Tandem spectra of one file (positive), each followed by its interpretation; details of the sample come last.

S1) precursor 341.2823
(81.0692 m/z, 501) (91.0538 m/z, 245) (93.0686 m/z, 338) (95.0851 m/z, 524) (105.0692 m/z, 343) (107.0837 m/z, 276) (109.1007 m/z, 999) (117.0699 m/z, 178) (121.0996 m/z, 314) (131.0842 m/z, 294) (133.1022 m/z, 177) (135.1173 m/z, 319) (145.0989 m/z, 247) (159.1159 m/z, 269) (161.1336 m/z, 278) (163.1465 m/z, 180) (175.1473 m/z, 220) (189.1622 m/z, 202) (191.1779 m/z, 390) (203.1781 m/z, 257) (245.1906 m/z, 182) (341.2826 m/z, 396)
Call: Ion formula C24H37O+; adduct and structure open. (p = 0.99). Retention time: 21.3 min.
Peak formulas, by exact mass: m/z 81.0692 C6H9+ | m/z 91.0538 C7H7+ | m/z 95.0851 C7H11+ | m/z 105.0692 C8H9+ | m/z 109.1007 C8H13+ | m/z 117.0699 C9H9+ | m/z 135.1173 C10H15+ | m/z 159.1159 C12H15+ (loss of C12H22O) | m/z 175.1473 C13H19+ (loss of C11H18O) | m/z 189.1622 C14H21+ (loss of C10H16O) | m/z 191.1779 C14H23+ (loss of C10H14O) | m/z 203.1781 C15H23+ (loss of C9H14O) | m/z 245.1906 C17H25O+ (loss of C7H12) | m/z 341.2826 C24H37O+ (precursor)

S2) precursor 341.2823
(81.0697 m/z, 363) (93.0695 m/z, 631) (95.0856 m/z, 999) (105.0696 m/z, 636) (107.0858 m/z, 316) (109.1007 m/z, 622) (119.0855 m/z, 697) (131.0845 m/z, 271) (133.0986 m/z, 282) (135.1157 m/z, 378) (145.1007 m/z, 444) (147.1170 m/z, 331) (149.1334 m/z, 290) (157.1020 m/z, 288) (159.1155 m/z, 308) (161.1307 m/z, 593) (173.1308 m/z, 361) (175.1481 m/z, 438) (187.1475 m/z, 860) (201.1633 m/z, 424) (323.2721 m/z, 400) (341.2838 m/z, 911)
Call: Ion formula C24H37O+; adduct and structure open. (p = 1.00). Retention time: 22.1 min.
Peak formulas, by exact mass: m/z 81.0697 C6H9+ | m/z 93.0695 C7H9+ | m/z 95.0856 C7H11+ | m/z 105.0696 C8H9+ | m/z 107.0858 C8H11+ | m/z 109.1007 C8H13+ | m/z 119.0855 C9H11+ | m/z 131.0845 C10H11+ | m/z 135.1157 C10H15+ | m/z 145.1007 C11H13+ (loss of C13H24O) | m/z 147.1170 C11H15+ (loss of C13H22O) | m/z 159.1155 C12H15+ (loss of C12H22O) | m/z 175.1481 C13H19+ (loss of C11H18O) | m/z 187.1475 C14H19+ (loss of C10H18O) | m/z 201.1633 C15H21+ (loss of C9H16O) | m/z 323.2721 C24H35+ (loss of H2O) | m/z 341.2838 C24H37O+ (precursor)

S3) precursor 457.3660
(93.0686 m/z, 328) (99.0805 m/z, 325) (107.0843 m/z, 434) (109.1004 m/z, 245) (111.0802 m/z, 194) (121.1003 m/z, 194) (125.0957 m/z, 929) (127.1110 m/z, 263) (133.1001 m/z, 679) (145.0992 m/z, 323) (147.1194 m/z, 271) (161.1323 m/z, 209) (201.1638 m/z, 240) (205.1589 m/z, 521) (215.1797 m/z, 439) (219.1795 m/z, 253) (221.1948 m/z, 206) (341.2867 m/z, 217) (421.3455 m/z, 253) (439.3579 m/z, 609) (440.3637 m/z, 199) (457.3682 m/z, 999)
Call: Ion formula C30H49O3+; adduct and structure open. (p = 1.00). Retention time: 23.7 min.
Peak formulas, by exact mass: m/z 99.0805 C6H11O+ | m/z 107.0843 C8H11+ | m/z 109.1004 C8H13+ | m/z 111.0802 C7H11O+ | m/z 121.1003 C9H13+ | m/z 125.0957 C8H13O+ | m/z 127.1110 C8H15O+ | m/z 133.1001 C10H13+ | m/z 161.1323 C12H17+ | m/z 201.1638 C15H21+ | m/z 205.1589 C14H21O+ | m/z 215.1797 C16H23+ | m/z 421.3455 C30H45O+ (loss of 2 H2O) | m/z 439.3579 C30H47O2+ (loss of H2O) | m/z 457.3682 C30H49O3+ (precursor)

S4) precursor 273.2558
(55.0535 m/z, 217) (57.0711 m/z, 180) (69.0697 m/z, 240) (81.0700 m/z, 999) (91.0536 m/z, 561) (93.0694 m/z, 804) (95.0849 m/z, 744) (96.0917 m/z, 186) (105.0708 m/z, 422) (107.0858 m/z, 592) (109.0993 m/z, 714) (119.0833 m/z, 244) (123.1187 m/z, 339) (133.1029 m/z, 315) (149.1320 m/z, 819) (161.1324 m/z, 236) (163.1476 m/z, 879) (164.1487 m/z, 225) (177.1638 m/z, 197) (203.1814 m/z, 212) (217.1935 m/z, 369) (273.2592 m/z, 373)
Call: Ion formula C20H33+; adduct and structure open. (p = 1.00). Retention time: 25.0 min.
Peak formulas, by exact mass: m/z 55.0535 C4H7+ | m/z 69.0697 C5H9+ | m/z 81.0700 C6H9+ (loss of C14H24) | m/z 91.0536 C7H7+ (loss of C13H26) | m/z 93.0694 C7H9+ (loss of C13H24) | m/z 95.0849 C7H11+ (loss of C13H22) | m/z 107.0858 C8H11+ (loss of C12H22) | m/z 149.1320 C11H17+ (loss of C9H16) | m/z 161.1324 C12H17+ (loss of C8H16) | m/z 163.1476 C12H19+ (loss of C8H14) | m/z 177.1638 C13H21+ (loss of C7H12) | m/z 217.1935 C16H25+ (loss of C4H8) | m/z 273.2592 C20H33+ (precursor)

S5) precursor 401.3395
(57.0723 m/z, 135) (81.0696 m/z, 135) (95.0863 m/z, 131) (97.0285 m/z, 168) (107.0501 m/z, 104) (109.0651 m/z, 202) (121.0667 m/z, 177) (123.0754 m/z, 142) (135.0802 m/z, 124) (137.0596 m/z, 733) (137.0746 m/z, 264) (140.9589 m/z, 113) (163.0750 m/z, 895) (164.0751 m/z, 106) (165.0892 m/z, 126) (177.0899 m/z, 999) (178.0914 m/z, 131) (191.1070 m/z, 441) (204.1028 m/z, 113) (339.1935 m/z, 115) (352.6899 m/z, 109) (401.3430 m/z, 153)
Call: Ion formula C27H45O2+; adduct and structure open. (p = 0.99). Retention time: 25.7 min.
Peak formulas, by exact mass: m/z 81.0696 C6H9+ | m/z 95.0863 C7H11+ | m/z 97.0285 C5H5O2+ | m/z 109.0651 C7H9O+ | m/z 135.0802 C9H11O+ | m/z 137.0596 C8H9O2+ | m/z 163.0750 C10H11O2+ | m/z 177.0899 C11H13O2+ | m/z 191.1070 C12H15O2+ | m/z 401.3430 C27H45O2+ (precursor)

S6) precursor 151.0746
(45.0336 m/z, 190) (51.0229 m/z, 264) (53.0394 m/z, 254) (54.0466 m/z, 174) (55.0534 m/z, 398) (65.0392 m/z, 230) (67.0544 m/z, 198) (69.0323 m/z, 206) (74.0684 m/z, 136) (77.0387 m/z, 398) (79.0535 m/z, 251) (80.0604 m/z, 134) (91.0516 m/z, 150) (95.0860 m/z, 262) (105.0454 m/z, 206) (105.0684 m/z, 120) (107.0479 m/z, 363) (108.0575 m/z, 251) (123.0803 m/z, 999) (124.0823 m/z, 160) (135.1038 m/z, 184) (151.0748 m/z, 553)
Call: Ion formula C9H11O2+; adduct and structure open. (p = 1.00). Retention time: 26.6 min.
Peak formulas, by exact mass: m/z 45.0336 C2H5O+ (loss of C7H6O) | m/z 51.0229 C4H3+ (loss of C5H8O2) | m/z 53.0394 C4H5+ (loss of C5H6O2) | m/z 55.0534 C4H7+ (loss of C5H4O2) | m/z 65.0392 C5H5+ (loss of C4H6O2) | m/z 67.0544 C5H7+ (loss of C4H4O2) | m/z 77.0387 C6H5+ (loss of C3H6O2) | m/z 79.0535 C6H7+ (loss of C3H4O2) | m/z 95.0860 C7H11+ (loss of C2O2) | m/z 108.0575 C7H8O+• | m/z 123.0803 C8H11O+ (loss of CO) | m/z 151.0748 C9H11O2+ (precursor)

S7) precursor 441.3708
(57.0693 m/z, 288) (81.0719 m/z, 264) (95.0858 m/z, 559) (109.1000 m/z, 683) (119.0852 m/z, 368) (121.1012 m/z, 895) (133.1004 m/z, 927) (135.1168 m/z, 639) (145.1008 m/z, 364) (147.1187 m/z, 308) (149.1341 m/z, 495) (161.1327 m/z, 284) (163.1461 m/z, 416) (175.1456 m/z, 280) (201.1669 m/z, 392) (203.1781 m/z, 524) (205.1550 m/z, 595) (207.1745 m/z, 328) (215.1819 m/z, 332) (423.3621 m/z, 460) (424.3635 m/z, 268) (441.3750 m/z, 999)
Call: Ion formula C30H49O2+; adduct and structure open. (p = 1.00). Retention time: 26.9 min.
Peak formulas, by exact mass: m/z 57.0693 C4H9+ | m/z 95.0858 C7H11+ | m/z 109.1000 C8H13+ | m/z 119.0852 C9H11+ | m/z 121.1012 C9H13+ | m/z 133.1004 C10H13+ | m/z 135.1168 C10H15+ | m/z 145.1008 C11H13+ | m/z 161.1327 C12H17+ | m/z 203.1781 C15H23+ | m/z 207.1745 C14H23O+ | m/z 423.3621 C30H47O+ (loss of H2O) | m/z 441.3750 C30H49O2+ (precursor)

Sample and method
Sample origin: Nepenthes x ventrata
MS platform: Bruker Daltonics maXis series
Sample metadata: method: concentrated injection, positive mode; extract: polar (methanol buffer); time: 72 h; treatment: fed Drosophila melanogaster; material: leaf blade
Data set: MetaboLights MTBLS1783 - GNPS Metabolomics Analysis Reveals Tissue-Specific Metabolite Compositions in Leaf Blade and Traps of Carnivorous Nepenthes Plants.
